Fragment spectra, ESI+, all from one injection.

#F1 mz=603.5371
95.0862, 46 = C7H11+
97.1018, 31 = C7H13+
109.1019, 31 = C8H13+
111.1176, 17 = C8H15+
121.1020, 30 = C9H13+
135.1178, 29 = C10H15+
149.1336, 16 = C11H17+
247.2438, 17 = C18H31+
265.2545, 43 = C18H33O+
603.5389, 100 = C39H71O4+ (precursor)
The ion is C39H71O4+. Class: Glycerolipids. (p = 1.00). RT = 21.2 min

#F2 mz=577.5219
95.0861, 38 = C7H11+
97.1018, 21 = C7H13+
109.1019, 25 = C8H13+
111.1175, 12 = C8H15+
121.1019, 15 = C9H13+
123.1176, 14 = C9H15+
135.1177, 15 = C10H15+
239.2386, 9 = C16H31O+
265.2542, 11 = C18H33O+
577.5226, 100 = C37H69O4+ (precursor)
The ion is C37H69O4+. Class: Glycerolipids. (p = 1.00). RT = 21.2 min

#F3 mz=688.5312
95.0861, 6 = C7H11+
97.1017, 5 = C7H13+
121.1020, 5 = C9H13+
135.1178, 5 = C10H15+
266.2860, 12 = C18H36N+
311.2599, 37 = C19H35O3+
325.2756, 100 = C20H37O3+
339.2913, 20 = C21H39O3+
364.2631, 13 = C18H39NO4P+
378.2784, 5 = C19H41NO4P+
C38H75NO7P+; most likely C38H74NO7P as [M+H]+. No structure assigned. Class: Glycerophospholipids. (p = 1.00). RT = 21.2 min

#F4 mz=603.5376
95.0861, 41 = C7H11+
97.1017, 29 = C7H13+
109.1018, 30 = C8H13+
111.1175, 16 = C8H15+
121.1019, 32 = C9H13+
135.1177, 33 = C10H15+
149.1334, 16 = C11H17+
247.2436, 19 = C18H31+
265.2542, 42 = C18H33O+
603.5383, 100 = C39H71O4+ (precursor)
The ion is C39H71O4+. Class: Glycerolipids. (p = 1.00). RT = 21.3 min

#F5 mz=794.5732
91.0547, 6 = C7H7+
95.0861, 10 = C7H11+
109.1018, 7 = C8H13+
131.0864, 6 = C10H11+
164.0094, 4
184.0744, 100 = C5H15NO4P+
264.2703, 13 = C18H34N+
341.3066, 5 = C21H41O3+
356.2970, 5 = C24H38NO+
653.5541, 88 = C43H73O4+
The ion is C45H81NO8P+. Class: Glycerophospholipids. (p = 1.00). RT = 21.4 min

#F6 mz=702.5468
95.0860, 3
97.1017, 2
121.1020, 2
135.1175, 2
265.2539, 3
266.2857, 8 = C18H36N+
311.2599, 18 = C19H35O3+
339.2912, 100 = C21H39O3+
364.2631, 13 = C18H39NO4P+
392.2952, 2
C39H77NO7P+; most likely C39H76NO7P as [M+H]+. No structure assigned. Class: Glycerophospholipids. (p = 0.99). RT = 22.0 min

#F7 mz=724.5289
120.9669, 58
135.1177, 10 = C10H15+
145.9987, 14 = C2H6NNaO3P+
164.0094, 98 = C2H8NNaO4P+
279.2700, 35 = C19H35O+
441.2404, 27 = C21H39NaO6P+
561.5276, 33 = C37H69O3+
583.5096, 29 = C37H68NaO3+
681.4873, 100 = C37H71NaO7P+
724.5289, 13 = C39H76NNaO7P+ (precursor)
C39H76NNaO7P+; most likely C39H76NO7P as [M+Na]+. No structure assigned. Class: Glycerophospholipids. (p = 0.95). RT = 22.1 min

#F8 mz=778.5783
91.0549, 4
93.0705, 5 = C7H9+
95.0862, 6 = C7H11+
107.0863, 4 = C8H11+
119.0863, 4 = C9H11+
121.1021, 4 = C9H13+
131.0865, 4
294.3177, 11 = C20H40N+
387.2921, 100 = C25H39O3+
392.2951, 17 = C20H43NO4P+
The ion is C45H81NO7P+. Class: Glycerophospholipids. (p = 1.00). RT = 22.1 min

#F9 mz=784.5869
146.9827, 100 = C2H5NaO4P+
184.0745, 3
441.2404, 4 = C21H39NaO6P+
579.5385, 37 = C37H71O4+
580.5417, 8
601.5205, 44
602.5237, 10
725.5139, 18 = C39H75NaO8P+
726.5171, 4
784.5881, 8 = C42H84NNaO8P+ (precursor)
Best ion formula, uncertain: C42H84NNaO8P+. Class: Glycerophospholipids. (p = 0.63). RT = 22.1 min

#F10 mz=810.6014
146.9828, 100 = C2H5NaO4P+
441.2407, 2
495.2879, 2
605.5547, 40 = C39H73O4+
606.5579, 7
627.5366, 58
628.5399, 10
751.5299, 22 = C41H77NaO8P+
752.5331, 4
810.6041, 9 = C44H86NNaO8P+ (precursor)
The ion is C44H86NNaO8P+. (p = 0.94). RT = 22.2 min

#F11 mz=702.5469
311.2406, 21
339.2947, 26 = C24H37N+•
364.2403, 80
390.2951, 7
392.2574, 100 = C19H39NO5P+
392.8612, 3
684.5216, 28
The ion is C39H77NO7P+. (p = 0.96). RT = 22.2 min

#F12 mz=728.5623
95.0860, 10 = C7H11+
109.1017, 7 = C8H13+
129.0553, 6 = C6H9O3+
266.2857, 11 = C18H36N+
273.2593, 10 = C20H33+
337.2755, 49 = C21H37O3+
339.2911, 22 = C21H39O3+
364.2631, 19 = C18H39NO4P+
365.3068, 100 = C23H41O3+
392.2947, 7 = C20H43NO4P+
C41H79NO7P+; most likely C41H78NO7P as [M+H]+. No structure assigned. Class: Glycerophospholipids. (p = 1.00). RT = 22.4 min

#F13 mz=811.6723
125.0005, 3
146.9827, 26
184.0744, 100 = C5H15NO4P+
605.5538, 5
606.5573, 7
627.5354, 6
628.5392, 11
752.5323, 3
[M+H]+ of SM 42:3;O2, C47H91N2O6P. (p = 0.97). RT = 22.5 min

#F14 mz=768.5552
120.9668, 52
145.9987, 5 = C2H6NNaO3P+
164.0094, 100 = C2H8NNaO4P+
441.2403, 7 = C21H39NaO6P+
605.5543, 72 = C39H73O4+
606.5577, 11
627.5362, 70 = C39H72NaO4+
628.5394, 11
725.5137, 19 = C39H75NaO8P+
768.5563, 5 = C41H80NNaO8P+ (precursor)
[M+Na]+ of PE 36:1, C41H80NO8P. (p = 0.97). RT = 22.5 min

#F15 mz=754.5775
93.0704, 3
95.0861, 7 = C7H11+
107.0861, 3
109.1018, 4
121.1019, 3
294.3173, 9 = C20H40N+
363.2915, 100 = C23H39O3+
364.2632, 3
391.3230, 23 = C25H43O3+
392.2947, 16 = C20H43NO4P+
The ion is C43H81NO7P+. (p = 1.00). RT = 22.6 min

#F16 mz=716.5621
95.0861, 3
97.1018, 3
121.1019, 3
135.1177, 3
280.3016, 8 = C19H38N+
325.2758, 26 = C20H37O3+
339.2914, 100 = C21H39O3+
353.3072, 19 = C22H41O3+
378.2791, 14 = C19H41NO4P+
392.2945, 4
C40H79NO7P+; most likely C40H78NO7P as [M+H]+. No structure assigned. Class: Glycerophospholipids. (p = 0.99). RT = 22.6 min

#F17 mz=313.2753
95.0861, 9 = C7H11+
97.1017, 4 = C7H13+
103.0759, 2 = C5H11O2+
109.1018, 6 = C8H13+
111.1174, 1 = C8H15+
123.1175, 4 = C9H15+
137.1333, 2 = C10H17+
239.2384, 5 = C16H31O+
257.2490, 11 = C16H33O2+
313.2755, 100 = C19H37O3+ (precursor)
The ion is C19H37O3+. Class: Glycerolipids. (p = 1.00). RT = 22.7 min

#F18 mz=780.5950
95.0860, 12 = C7H11+
109.1017, 7 = C8H13+
121.1019, 9 = C9H13+
266.2856, 13 = C18H36N+
292.3014, 7 = C20H38N+
364.2631, 17 = C18H39NO4P+
389.3074, 8 = C25H41O3+
390.2795, 8 = C20H41NO4P+
391.3228, 55 = C25H43O3+
417.3385, 100 = C27H45O3+
The ion is C45H83NO7P+. Class: Glycerophospholipids. (p = 0.98). RT = 22.7 min

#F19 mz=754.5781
95.0861, 11 = C7H11+
109.1018, 7 = C8H13+
121.1019, 8 = C9H13+
135.1176, 6 = C10H15+
266.2856, 6 = C18H36N+
294.3173, 13 = C20H40N+
363.2915, 100 = C23H39O3+
364.2634, 11 = C18H39NO4P+
391.3230, 62 = C25H43O3+
392.2948, 22 = C20H43NO4P+
The ion is C43H81NO7P+. Class: Glycerophospholipids. (p = 1.00). RT = 22.8 min

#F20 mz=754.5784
93.0704, 9 = C7H9+
95.0861, 8 = C7H11+
107.0862, 8 = C8H11+
121.1019, 10 = C9H13+
129.0555, 10 = C6H9O3+
205.1964, 12 = C15H25+
271.2438, 16 = C20H31+
294.3173, 20 = C20H40N+
363.2915, 100 = C23H39O3+
392.2947, 31 = C20H43NO4P+
The ion is C43H81NO7P+. Class: Glycerophospholipids. (p = 1.00). RT = 23.0 min

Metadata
Species: Homo sapiens
Instrument: LTQ Orbitrap Velos
Strain: HEK293T
Time: 48 h
Treatment: viral protein NSP8 plasmid
Material: cells
Data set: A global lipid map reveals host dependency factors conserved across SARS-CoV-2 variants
